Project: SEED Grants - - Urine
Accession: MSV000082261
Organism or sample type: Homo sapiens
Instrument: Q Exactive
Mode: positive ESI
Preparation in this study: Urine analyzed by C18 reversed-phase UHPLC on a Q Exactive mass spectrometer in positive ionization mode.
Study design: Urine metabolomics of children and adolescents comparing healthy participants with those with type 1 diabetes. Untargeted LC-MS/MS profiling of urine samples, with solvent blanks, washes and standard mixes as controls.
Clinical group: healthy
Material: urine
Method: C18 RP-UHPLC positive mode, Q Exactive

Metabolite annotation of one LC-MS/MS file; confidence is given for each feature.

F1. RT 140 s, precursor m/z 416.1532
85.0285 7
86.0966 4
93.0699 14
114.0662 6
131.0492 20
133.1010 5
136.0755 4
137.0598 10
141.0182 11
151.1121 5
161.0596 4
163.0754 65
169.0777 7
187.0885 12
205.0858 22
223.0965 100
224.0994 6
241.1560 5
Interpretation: Ion C18H26NO10+, likely [M+NH4]+ of C18H22O10; structure open. Class: Organooxygen compounds.
Peak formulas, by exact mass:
223.0965: C12H15O4+
205.0858: C12H13O3+
163.0754: C10H11O2+
151.1121: C10H15O+
141.0182: C6H5O4+
137.0598: C8H9O2+
133.1010: C10H13+
131.0492: C9H7O+
93.0699: C7H9+
85.0285: C4H5O2+
Chance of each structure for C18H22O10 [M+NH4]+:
COc1cc(CC2CCC(=O)O2)ccc1OC1OC(C(=O)O)C(O)C(O)C1O: 0.25
COc1ccc(CC2CCC(=O)O2)cc1OC1OC(C(=O)O)C(O)C(O)C1O: 0.07
not listed: 0.68

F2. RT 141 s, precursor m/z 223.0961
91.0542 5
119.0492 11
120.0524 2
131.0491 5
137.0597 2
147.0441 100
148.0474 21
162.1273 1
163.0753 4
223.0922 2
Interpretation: Ion C12H15O4+, likely [M+H]+ of C12H14O4; structure open. Class: Cinnamic acids and derivatives.
Peak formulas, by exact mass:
163.0753: C10H11O2+ (loss of C2H4O2)
147.0441: C9H7O2+ (loss of C3H8O2)
131.0491: C9H7O+ (loss of C3H8O3)
119.0492: C8H7O+
91.0542: C7H7+
Chance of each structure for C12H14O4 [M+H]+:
3-hydroxypropyl 3-(4-hydroxyphenyl)prop-2-enoate, O=C(C=Cc1ccc(O)cc1)OCCCO: 0.21
O=C(C=Cc1ccc(O)cc1)CC(O)CO (in silico): 0.16
not listed: 0.63

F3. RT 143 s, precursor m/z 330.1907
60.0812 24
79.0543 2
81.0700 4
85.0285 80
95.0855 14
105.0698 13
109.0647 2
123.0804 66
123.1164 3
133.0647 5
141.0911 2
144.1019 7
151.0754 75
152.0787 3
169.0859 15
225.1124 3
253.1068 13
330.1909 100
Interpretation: Level 3: CAR 9:2;O2 | C16H27NO6 | [M+H]+.
Peak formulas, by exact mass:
330.1909: C16H28NO6+ precursor
253.1068: C13H17O5+ (loss of C3H11NO)
225.1124: C12H17O4+
169.0859: C9H13O3+
151.0754: C9H11O2+
144.1019: C7H14NO2+
133.0647: C9H9O+
123.0804: C8H11O+
105.0698: C8H9+
95.0855: C7H11+
85.0285: C4H5O2+
81.0700: C6H9+
60.0812: C3H10N+

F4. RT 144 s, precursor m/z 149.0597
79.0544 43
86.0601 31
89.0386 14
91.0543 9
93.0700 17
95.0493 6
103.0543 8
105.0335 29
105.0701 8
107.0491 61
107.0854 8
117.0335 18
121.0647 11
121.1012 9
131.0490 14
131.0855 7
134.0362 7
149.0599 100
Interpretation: The ion is C9H9O2+.
Peak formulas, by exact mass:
149.0599: C9H9O2+ precursor
134.0362: C8H6O2+•
131.0490: C9H7O+ (loss of H2O)
121.0647: C8H9O+ (loss of CO)
117.0335: C8H5O+ (loss of CH4O)
107.0491: C7H7O+ (loss of C2H2O)
105.0701: C8H9+ (loss of CO2)
105.0335: C7H5O+ (loss of C2H4O)
103.0543: C8H7+ (loss of CH2O2)
95.0493: C6H7O+ (loss of C3H2O)
93.0700: C7H9+ (loss of C2O2)
91.0543: C7H7+ (loss of C2H2O2)
89.0386: C7H5+ (loss of C2H4O2)
79.0544: C6H7+ (loss of C3H2O2)

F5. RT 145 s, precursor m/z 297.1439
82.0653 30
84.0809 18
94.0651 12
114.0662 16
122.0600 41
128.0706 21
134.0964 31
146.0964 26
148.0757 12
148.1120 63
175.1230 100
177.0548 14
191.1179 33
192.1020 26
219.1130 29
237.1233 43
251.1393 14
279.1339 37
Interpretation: Ion C14H21N2O5+, likely [M+H]+ of C14H20N2O5; structure open.
Peak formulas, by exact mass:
279.1339: C14H19N2O4+ (loss of H2O)
251.1393: C13H19N2O3+ (loss of CH2O2)
237.1233: C12H17N2O3+ (loss of C2H4O2)
219.1130: C12H15N2O2+ (loss of C2H6O3)
192.1020: C11H14NO2+
191.1179: C11H15N2O+
177.0548: C10H9O3+
175.1230: C11H15N2+
148.1120: C10H14N+
148.0757: C9H10NO+
146.0964: C10H12N+
134.0964: C9H12N+
128.0706: C6H10NO2+
122.0600: C7H8NO+
94.0651: C6H8N+
84.0809: C5H10N+
82.0653: C5H8N+
Chance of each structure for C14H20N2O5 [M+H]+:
CC(=O)NC(CCCCn1c(C=O)ccc1CO)C(=O)O (in silico): 0.07
CC(=O)OCc1ccc(C=O)n1CCCCC(N)C(=O)O (in silico): 0.03
not listed: 0.90

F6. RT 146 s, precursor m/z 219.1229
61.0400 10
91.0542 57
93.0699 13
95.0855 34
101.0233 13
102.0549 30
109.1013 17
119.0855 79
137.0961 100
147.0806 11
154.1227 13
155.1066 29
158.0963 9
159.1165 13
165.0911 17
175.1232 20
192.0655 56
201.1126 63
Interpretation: Ion C10H19O5+, likely [M+H]+ of C10H18O5; structure open. Class: Hydroxy acids and derivatives.
Peak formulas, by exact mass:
201.1126: C10H17O4+ (loss of H2O)
165.0911: C10H13O2+ (loss of 3 H2O)
155.1066: C9H15O2+ (loss of CH2O2 + H2O)
147.0806: C10H11O+ (loss of H8O4)
137.0961: C9H13O+ (loss of CH6O4)
119.0855: C9H11+
109.1013: C8H13+
101.0233: C4H5O3+
95.0855: C7H11+
93.0699: C7H9+
91.0542: C7H7+

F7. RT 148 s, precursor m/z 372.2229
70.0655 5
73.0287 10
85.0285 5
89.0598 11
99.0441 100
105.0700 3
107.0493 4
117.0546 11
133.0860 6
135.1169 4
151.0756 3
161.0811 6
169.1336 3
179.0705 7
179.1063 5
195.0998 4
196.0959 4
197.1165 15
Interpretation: Ion C15H34NO9+, likely [M+NH4]+ of C15H30O9; structure open. Class: Carboxylic acids and derivatives.
Peak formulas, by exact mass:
197.1165: C11H17O3+
179.1063: C11H15O2+
179.0705: C10H11O3+
161.0811: C7H13O4+
133.0860: C6H13O3+
117.0546: C5H9O3+
99.0441: C5H7O2+
89.0598: C4H9O2+
85.0285: C4H5O2+
73.0287: C3H5O2+
Chance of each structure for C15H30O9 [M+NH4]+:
O=C(O)CCOCCOCCOCCOCCOCCOCCO: 0.30
O=C(CCOCCOCCOCCO)OCCOCCOCCO (in silico): 0.08
not listed: 0.62

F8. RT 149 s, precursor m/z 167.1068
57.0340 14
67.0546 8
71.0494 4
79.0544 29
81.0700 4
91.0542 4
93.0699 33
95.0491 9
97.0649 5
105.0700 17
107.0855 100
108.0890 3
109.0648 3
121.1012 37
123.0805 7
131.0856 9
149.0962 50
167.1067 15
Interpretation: The ion is C10H15O2+.
Peak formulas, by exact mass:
167.1067: C10H15O2+ precursor
149.0962: C10H13O+ (loss of H2O)
131.0856: C10H11+ (loss of 2 H2O)
123.0805: C8H11O+ (loss of C2H4O)
121.1012: C9H13+ (loss of CH2O2)
107.0855: C8H11+ (loss of C2H4O2)
105.0700: C8H9+ (loss of C2H6O2)
97.0649: C6H9O+ (loss of C4H6O)
95.0491: C6H7O+ (loss of C4H8O)
93.0699: C7H9+ (loss of C3H6O2)
91.0542: C7H7+ (loss of C3H8O2)
79.0544: C6H7+ (loss of C4H8O2)
67.0546: C5H7+
57.0340: C3H5O+

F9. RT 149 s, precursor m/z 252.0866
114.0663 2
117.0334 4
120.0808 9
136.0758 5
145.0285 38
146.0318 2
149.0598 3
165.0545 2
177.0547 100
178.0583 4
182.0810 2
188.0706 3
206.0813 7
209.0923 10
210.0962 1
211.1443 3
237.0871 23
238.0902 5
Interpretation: The ion is C12H14NO5+.
Peak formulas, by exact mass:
206.0813: C11H12NO3+ (loss of CH2O2)
177.0547: C10H9O3+ (loss of C2H5NO2)
145.0285: C9H5O2+
136.0758: C8H10NO+
120.0808: C8H10N+
117.0334: C8H5O+

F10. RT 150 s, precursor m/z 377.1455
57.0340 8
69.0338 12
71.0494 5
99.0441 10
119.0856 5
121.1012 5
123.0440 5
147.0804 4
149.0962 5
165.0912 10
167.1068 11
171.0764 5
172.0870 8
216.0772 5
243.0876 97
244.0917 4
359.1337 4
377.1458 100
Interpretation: [M+H]+ of C17H20N4O6. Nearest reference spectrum Riboflavin, Cc1cc2nc3c(=O)[nH]c(=O)nc-3n(CC(O)C(O)C(O)CO)c2cc1C; the fit is partial, so an isomer is as likely. Belongs to Organoheterocyclic compounds / Pteridines and derivatives.
Peak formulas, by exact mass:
377.1458: C17H21N4O6+ precursor
359.1337: C17H19N4O5+ (loss of H2O)
243.0876: C12H11N4O2+
216.0772: C11H10N3O2+
172.0870: C10H10N3+
99.0441: C5H7O2+
71.0494: C4H7O+
69.0338: C4H5O+
57.0340: C3H5O+

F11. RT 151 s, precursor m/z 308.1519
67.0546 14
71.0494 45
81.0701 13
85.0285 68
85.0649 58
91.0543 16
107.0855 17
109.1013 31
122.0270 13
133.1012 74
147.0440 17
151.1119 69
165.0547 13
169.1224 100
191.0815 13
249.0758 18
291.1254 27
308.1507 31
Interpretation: Ion C13H26NO5S+, likely [M+H]+ of C13H25NO5S; structure open. Class: Carboxylic acids and derivatives.
Peak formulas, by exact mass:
308.1507: C13H26NO5S+ precursor
291.1254: C13H23O5S+ (loss of NH3)
169.1224: C10H17O2+
165.0547: C9H9O3+
151.1119: C10H15O+
147.0440: C9H7O2+
133.1012: C10H13+
122.0270: C3H8NO2S+
109.1013: C8H13+
107.0855: C8H11+
91.0543: C7H7+
85.0649: C5H9O+
85.0285: C4H5O2+
81.0701: C6H9+
71.0494: C4H7O+
67.0546: C5H7+

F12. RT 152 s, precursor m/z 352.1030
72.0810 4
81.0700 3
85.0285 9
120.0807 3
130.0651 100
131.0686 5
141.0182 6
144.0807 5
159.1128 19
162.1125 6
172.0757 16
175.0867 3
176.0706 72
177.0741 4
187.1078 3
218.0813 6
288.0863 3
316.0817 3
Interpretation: Ion C16H18NO8+, likely [M+H]+ of C16H17NO8; structure open.
Peak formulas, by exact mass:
218.0813: C12H12NO3+
176.0706: C10H10NO2+
172.0757: C11H10NO+
144.0807: C10H10N+
141.0182: C6H5O4+
130.0651: C9H8N+
85.0285: C4H5O2+
72.0810: C4H10N+
Chance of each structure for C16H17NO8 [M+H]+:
O=C(O)Cc1cn(C2OC(C(=O)O)C(O)C(O)C2O)c2ccccc12 (in silico): 0.19
Indolylacetylglucuronide, O=C(Cc1c[nH]c2ccccc12)OC1OC(C(=O)O)C(O)C(O)C1O: 0.04
not listed: 0.77

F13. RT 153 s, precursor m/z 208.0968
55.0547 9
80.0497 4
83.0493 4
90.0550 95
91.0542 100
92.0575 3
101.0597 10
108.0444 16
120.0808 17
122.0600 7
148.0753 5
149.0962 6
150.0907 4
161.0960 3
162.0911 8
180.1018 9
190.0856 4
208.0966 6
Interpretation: Ion C11H14NO3+, likely [M+H]+ of C11H13NO3; structure open.
Peak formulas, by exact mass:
208.0966: C11H14NO3+ precursor
190.0856: C11H12NO2+ (loss of H2O)
180.1018: C10H14NO2+ (loss of CO)
162.0911: C10H12NO+ (loss of CH2O2)
149.0962: C10H13O+ (loss of CHNO2)
148.0753: C9H10NO+ (loss of C2H4O2)
122.0600: C7H8NO+ (loss of C4H6O2)
120.0808: C8H10N+ (loss of C3H4O3)
108.0444: C6H6NO+
101.0597: C5H9O2+
91.0542: C7H7+
90.0550: C3H8NO2+
83.0493: C5H7O+
55.0547: C4H7+
Chance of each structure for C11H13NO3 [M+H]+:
phenylacetylalanine, CC(NC(=O)Cc1ccccc1)C(=O)O: 0.10
Phenylacetylglycine methyl ester, COC(=O)CNC(=O)Cc1ccccc1: 0.03
not listed: 0.87

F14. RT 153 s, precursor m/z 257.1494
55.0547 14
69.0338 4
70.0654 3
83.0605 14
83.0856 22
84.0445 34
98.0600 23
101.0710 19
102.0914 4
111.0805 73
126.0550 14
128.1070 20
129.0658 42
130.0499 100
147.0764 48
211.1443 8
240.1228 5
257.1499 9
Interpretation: Ion C12H21N2O4+, likely [M+H]+ of C12H20N2O4; structure open. Class: Carboxylic acids and derivatives.
Peak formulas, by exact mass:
257.1499: C12H21N2O4+ precursor
240.1228: C12H18NO4+ (loss of NH3)
211.1443: C11H19N2O2+ (loss of CH2O2)
147.0764: C5H11N2O3+
130.0499: C5H8NO3+
129.0658: C5H9N2O2+
128.1070: C7H14NO+
126.0550: C6H8NO2+
111.0805: C7H11O+
101.0710: C4H9N2O+
98.0600: C5H8NO+
84.0445: C4H6NO+
83.0856: C6H11+
83.0605: C4H7N2+
69.0338: C4H5O+
55.0547: C4H7+
Chance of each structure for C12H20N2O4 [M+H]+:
N(2)-[(2E)-3-methylhex-2-enoyl]-glutamine, CCCC(C)=CC(=O)NC(CCC(N)=O)C(=O)O: 0.17
5-amino-2-(hept-2-enoylamino)-5-oxopentanoic acid, CCCCC=CC(=O)NC(CCC(N)=O)C(=O)O (in silico): 0.06
not listed: 0.77

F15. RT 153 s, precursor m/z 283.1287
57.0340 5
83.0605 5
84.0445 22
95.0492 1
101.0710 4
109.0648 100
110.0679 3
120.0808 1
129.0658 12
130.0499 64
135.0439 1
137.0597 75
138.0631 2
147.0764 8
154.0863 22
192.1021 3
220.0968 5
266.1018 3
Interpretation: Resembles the [M+H]+ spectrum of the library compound (CC=CC=CC(=O)NC(CCC(N)=O)C(=O)O, m/z 241.1183); the precursor differs by +C2H2O. So [M+H]+ of C13H18N2O5. The link is tentative.
Peak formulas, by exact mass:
266.1018: C13H16NO5+ (loss of NH3)
154.0863: C8H12NO2+
147.0764: C5H11N2O3+
137.0597: C8H9O2+
130.0499: C5H8NO3+
129.0658: C5H9N2O2+
109.0648: C7H9O+
101.0710: C4H9N2O+
95.0492: C6H7O+
84.0445: C4H6NO+
83.0605: C4H7N2+
57.0340: C3H5O+

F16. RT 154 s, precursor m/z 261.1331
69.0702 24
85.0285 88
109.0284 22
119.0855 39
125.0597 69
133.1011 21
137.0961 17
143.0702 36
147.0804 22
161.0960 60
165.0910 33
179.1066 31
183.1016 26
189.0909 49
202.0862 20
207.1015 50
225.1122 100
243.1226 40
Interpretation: Ion C12H21O6+, likely [M+H]+ of C12H20O6; structure open.
Peak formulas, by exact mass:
243.1226: C12H19O5+ (loss of H2O)
225.1122: C12H17O4+ (loss of 2 H2O)
207.1015: C12H15O3+ (loss of 3 H2O)
189.0909: C12H13O2+ (loss of H8O4)
183.1016: C10H15O3+ (loss of C2H6O3)
179.1066: C11H15O2+ (loss of CH6O4)
165.0910: C10H13O2+ (loss of C2H8O4)
161.0960: C11H13O+
147.0804: C10H11O+
143.0702: C7H11O3+
137.0961: C9H13O+
133.1011: C10H13+
125.0597: C7H9O2+
119.0855: C9H11+
109.0284: C6H5O2+
85.0285: C4H5O2+
69.0702: C5H9+

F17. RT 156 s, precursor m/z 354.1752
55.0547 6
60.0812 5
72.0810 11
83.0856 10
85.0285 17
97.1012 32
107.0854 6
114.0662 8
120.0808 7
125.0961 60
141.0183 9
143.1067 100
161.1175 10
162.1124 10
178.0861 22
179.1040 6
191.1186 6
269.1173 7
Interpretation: The ion is C14H28NO9+.
Peak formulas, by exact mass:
178.0861: C10H12NO2+
162.1124: C7H16NO3+
161.1175: C8H17O3+
143.1067: C8H15O2+
141.0183: C6H5O4+
125.0961: C8H13O+
107.0854: C8H11+
97.1012: C7H13+
85.0285: C4H5O2+
83.0856: C6H11+
55.0547: C4H7+

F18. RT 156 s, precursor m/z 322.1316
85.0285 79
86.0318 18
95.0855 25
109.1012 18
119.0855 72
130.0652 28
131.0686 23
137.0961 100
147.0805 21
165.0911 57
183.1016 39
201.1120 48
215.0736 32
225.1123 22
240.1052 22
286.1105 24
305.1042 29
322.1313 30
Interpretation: Ion C13H24NO6S+, likely [M+H]+ of C13H23NO6S; structure open.
Peak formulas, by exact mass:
322.1313: C13H24NO6S+ precursor
305.1042: C13H21O6S+ (loss of NH3)
286.1105: C13H20NO4S+ (loss of 2 H2O)
240.1052: C12H18NO2S+ (loss of CH6O4)
225.1123: C12H17O4+ (loss of CH7NO2S)
215.0736: C10H15O3S+
201.1120: C10H17O4+
183.1016: C10H15O3+
165.0911: C10H13O2+
147.0805: C10H11O+
137.0961: C9H13O+
130.0652: C9H8N+
119.0855: C9H11+
109.1012: C8H13+
95.0855: C7H11+
85.0285: C4H5O2+
Chance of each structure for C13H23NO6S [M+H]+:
NC(CSC(CCCCCCC(=O)O)CC(=O)O)C(=O)O (in silico): 0.11
not listed: 0.89

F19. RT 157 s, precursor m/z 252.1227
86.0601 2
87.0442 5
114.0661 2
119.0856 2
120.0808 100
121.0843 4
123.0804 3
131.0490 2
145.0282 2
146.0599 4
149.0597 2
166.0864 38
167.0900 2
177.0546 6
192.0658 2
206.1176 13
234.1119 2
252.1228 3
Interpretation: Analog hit: 3-hydroxypentanoyl phenylalanine | CCC(O)CC(=O)NC(Cc1ccccc1)C(=O)O | [M+H]+ | delta -14.0157 | -CH2. That gives C13H17NO4 ([M+H]+). Probably one CH2 fewer (demethylated form or lower homolog); the site is not known.
Peak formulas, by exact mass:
252.1228: C13H18NO4+ precursor
234.1119: C13H16NO3+ (loss of H2O)
206.1176: C12H16NO2+ (loss of CH2O2)
192.0658: C10H10NO3+ (loss of C3H8O)
166.0864: C9H12NO2+ (loss of C4H6O2)
149.0597: C9H9O2+
146.0599: C9H8NO+
131.0490: C9H7O+
120.0808: C8H10N+
87.0442: C4H7O2+

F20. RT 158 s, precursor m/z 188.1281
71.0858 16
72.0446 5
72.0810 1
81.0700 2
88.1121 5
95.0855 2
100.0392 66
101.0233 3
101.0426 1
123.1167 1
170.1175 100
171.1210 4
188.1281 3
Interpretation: Ion C9H18NO3+, likely [M+H]+ of C9H17NO3; structure open. Class: Fatty Acyls.
Peak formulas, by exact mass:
188.1281: C9H18NO3+ precursor
170.1175: C9H16NO2+ (loss of H2O)
100.0392: C4H6NO2+ (loss of C5H12O)
88.1121: C5H14N+
72.0446: C3H6NO+
71.0858: C5H11+
Chance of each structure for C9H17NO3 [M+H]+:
4-oxo-4-(pentylamino)butanoic acid, CCCCCNC(=O)CCC(=O)O: 0.41
not listed: 0.59

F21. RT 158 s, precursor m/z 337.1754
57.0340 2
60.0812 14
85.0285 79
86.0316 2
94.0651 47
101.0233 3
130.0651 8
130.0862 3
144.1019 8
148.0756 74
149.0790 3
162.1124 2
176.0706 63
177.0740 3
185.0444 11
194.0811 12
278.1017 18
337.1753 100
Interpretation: Ion C17H25N2O5+, likely [M+H]+ of C17H24N2O5; structure open.
Peak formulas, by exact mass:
337.1753: C17H25N2O5+ precursor
278.1017: C14H16NO5+ (loss of C3H9N)
194.0811: C10H12NO3+
185.0444: C8H9O5+
176.0706: C10H10NO2+
148.0756: C9H10NO+
144.1019: C7H14NO2+
130.0651: C9H8N+
94.0651: C6H8N+
85.0285: C4H5O2+
60.0812: C3H10N+
Chance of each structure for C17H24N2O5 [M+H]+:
C[N+](C)(C)CC(CC(=O)[O-])OC(=O)CCC(=O)Nc1ccccc1 (in silico): 0.22
not listed: 0.78

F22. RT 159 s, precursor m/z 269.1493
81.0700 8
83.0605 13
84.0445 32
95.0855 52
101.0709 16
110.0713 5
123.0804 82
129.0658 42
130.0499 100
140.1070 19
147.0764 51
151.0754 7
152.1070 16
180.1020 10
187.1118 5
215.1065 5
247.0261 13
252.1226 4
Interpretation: Ion C13H21N2O4+, likely [M+H]+ of C13H20N2O4; structure open. Class: Carboxylic acids and derivatives.
Peak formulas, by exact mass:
252.1226: C13H18NO4+ (loss of NH3)
180.1020: C10H14NO2+ (loss of C3H7NO2)
152.1070: C9H14NO+
151.0754: C9H11O2+
147.0764: C5H11N2O3+
140.1070: C8H14NO+
130.0499: C5H8NO3+
129.0658: C5H9N2O2+
123.0804: C8H11O+
101.0709: C4H9N2O+
95.0855: C7H11+
84.0445: C4H6NO+
83.0605: C4H7N2+
81.0700: C6H9+

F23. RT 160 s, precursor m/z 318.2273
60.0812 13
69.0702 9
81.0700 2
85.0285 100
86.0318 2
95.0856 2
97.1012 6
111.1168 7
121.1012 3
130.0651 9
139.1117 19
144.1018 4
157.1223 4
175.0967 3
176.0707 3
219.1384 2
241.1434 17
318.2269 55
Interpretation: acylcarnitine; CAR 9:0;O; C16H31NO5; [M+H]+. The places of the oxygens and of any double bond are not determined.
Peak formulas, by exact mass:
318.2269: C16H32NO5+ precursor
241.1434: C13H21O4+ (loss of C3H11NO)
139.1117: C9H15O+
130.0651: C9H8N+
111.1168: C8H15+
97.1012: C7H13+
85.0285: C4H5O2+
69.0702: C5H9+
60.0812: C3H10N+

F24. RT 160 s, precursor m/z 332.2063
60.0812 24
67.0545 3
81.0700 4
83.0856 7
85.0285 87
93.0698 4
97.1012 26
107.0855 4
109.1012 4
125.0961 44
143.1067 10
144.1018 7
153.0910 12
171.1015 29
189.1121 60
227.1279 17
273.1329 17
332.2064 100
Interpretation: Fragments are those of a acylcarnitine. Mass fits CAR 9:1;O2, C16H29NO6, as [M+H]+. Only the carbons, unsaturation and extra oxygens of the chain are known.
Peak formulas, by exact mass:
332.2064: C16H30NO6+ precursor
273.1329: C13H21O6+ (loss of C3H9N)
227.1279: C12H19O4+
189.1121: C9H17O4+
171.1015: C9H15O3+
153.0910: C9H13O2+
144.1018: C7H14NO2+
143.1067: C8H15O2+
125.0961: C8H13O+
109.1012: C8H13+
107.0855: C8H11+
97.1012: C7H13+
93.0698: C7H9+
85.0285: C4H5O2+
83.0856: C6H11+
81.0700: C6H9+
60.0812: C3H10N+

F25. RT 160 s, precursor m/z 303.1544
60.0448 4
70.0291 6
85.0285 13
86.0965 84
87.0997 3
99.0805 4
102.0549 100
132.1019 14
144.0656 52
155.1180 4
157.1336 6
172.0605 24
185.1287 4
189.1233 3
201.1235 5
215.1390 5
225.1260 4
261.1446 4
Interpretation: Ion C13H23N2O6+, likely [M+H]+ of C13H22N2O6; structure open. Class: Carboxylic acids and derivatives.
Peak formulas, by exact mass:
261.1446: C11H21N2O5+ (loss of C2H2O)
215.1390: C10H19N2O3+ (loss of C3H4O3)
201.1235: C9H17N2O3+
185.1287: C9H17N2O2+
172.0605: C7H10NO4+
157.1336: C8H17N2O+
144.0656: C6H10NO3+
132.1019: C6H14NO2+
102.0549: C4H8NO2+
99.0805: C6H11O+
86.0965: C5H12N+
85.0285: C4H5O2+
70.0291: C3H4NO+

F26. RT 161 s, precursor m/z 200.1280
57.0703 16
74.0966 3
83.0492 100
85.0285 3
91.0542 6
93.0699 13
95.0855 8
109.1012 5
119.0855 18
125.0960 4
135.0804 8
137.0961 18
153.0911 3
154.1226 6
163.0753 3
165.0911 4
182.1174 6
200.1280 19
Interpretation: The ion is C10H18NO3+.
Peak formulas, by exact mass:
200.1280: C10H18NO3+ precursor
182.1174: C10H16NO2+ (loss of H2O)
154.1226: C9H16NO+ (loss of CH2O2)
137.0961: C9H13O+ (loss of CH5NO2)
135.0804: C9H11O+ (loss of CH7NO2)
125.0960: C8H13O+ (loss of C2H5NO2)
119.0855: C9H11+ (loss of CH7NO3)
109.1012: C8H13+ (loss of C2H5NO3)
95.0855: C7H11+
93.0699: C7H9+
91.0542: C7H7+
83.0492: C5H7O+
57.0703: C4H9+

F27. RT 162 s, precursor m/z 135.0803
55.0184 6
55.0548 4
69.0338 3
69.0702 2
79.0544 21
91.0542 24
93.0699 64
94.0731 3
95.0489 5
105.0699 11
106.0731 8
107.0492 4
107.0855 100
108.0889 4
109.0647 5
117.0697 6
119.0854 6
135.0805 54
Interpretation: The ion is C9H11O+.
Peak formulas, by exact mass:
135.0805: C9H11O+ precursor
117.0697: C9H9+ (loss of H2O)
109.0647: C7H9O+ (loss of C2H2)
107.0855: C8H11+ (loss of CO)
107.0492: C7H7O+ (loss of C2H4)
105.0699: C8H9+ (loss of CH2O)
95.0489: C6H7O+ (loss of C3H4)
93.0699: C7H9+ (loss of C2H2O)
91.0542: C7H7+ (loss of C2H4O)
79.0544: C6H7+ (loss of C3H4O)
55.0548: C4H7+ (loss of C5H4O)
55.0184: C3H3O+ (loss of C6H8)

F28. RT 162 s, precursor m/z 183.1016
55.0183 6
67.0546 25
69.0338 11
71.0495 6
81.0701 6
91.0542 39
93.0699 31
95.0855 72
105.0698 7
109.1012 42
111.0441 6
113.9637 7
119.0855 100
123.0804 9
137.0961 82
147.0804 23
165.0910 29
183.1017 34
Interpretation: The ion is C10H15O3+.
Peak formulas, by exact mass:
183.1017: C10H15O3+ precursor
165.0910: C10H13O2+ (loss of H2O)
147.0804: C10H11O+ (loss of 2 H2O)
137.0961: C9H13O+ (loss of CH2O2)
123.0804: C8H11O+ (loss of C2H4O2)
119.0855: C9H11+ (loss of CH2O2 + H2O)
111.0441: C6H7O2+ (loss of C4H8O)
109.1012: C8H13+ (loss of C2H2O3)
105.0698: C8H9+ (loss of C2H6O3)
95.0855: C7H11+ (loss of C3H4O3)
93.0699: C7H9+ (loss of C3H6O3)
91.0542: C7H7+ (loss of C3H8O3)
81.0701: C6H9+
71.0495: C4H7O+
69.0338: C4H5O+
67.0546: C5H7+
55.0183: C3H3O+

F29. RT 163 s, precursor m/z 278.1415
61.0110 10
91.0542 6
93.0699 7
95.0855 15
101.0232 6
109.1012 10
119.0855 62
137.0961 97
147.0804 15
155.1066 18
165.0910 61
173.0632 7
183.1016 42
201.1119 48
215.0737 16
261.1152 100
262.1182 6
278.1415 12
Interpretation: The ion is C12H24NO4S+.
Peak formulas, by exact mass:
278.1415: C12H24NO4S+ precursor
261.1152: C12H21O4S+ (loss of NH3)
215.0737: C10H15O3S+ (loss of C2H9NO)
201.1119: C10H17O4+ (loss of C2H7NS)
183.1016: C10H15O3+ (loss of C2H9NOS)
173.0632: C8H13O2S+
165.0910: C10H13O2+
155.1066: C9H15O2+
147.0804: C10H11O+
137.0961: C9H13O+
119.0855: C9H11+
109.1012: C8H13+
101.0232: C4H5O3+
95.0855: C7H11+
93.0699: C7H9+
91.0542: C7H7+
61.0110: C2H5S+
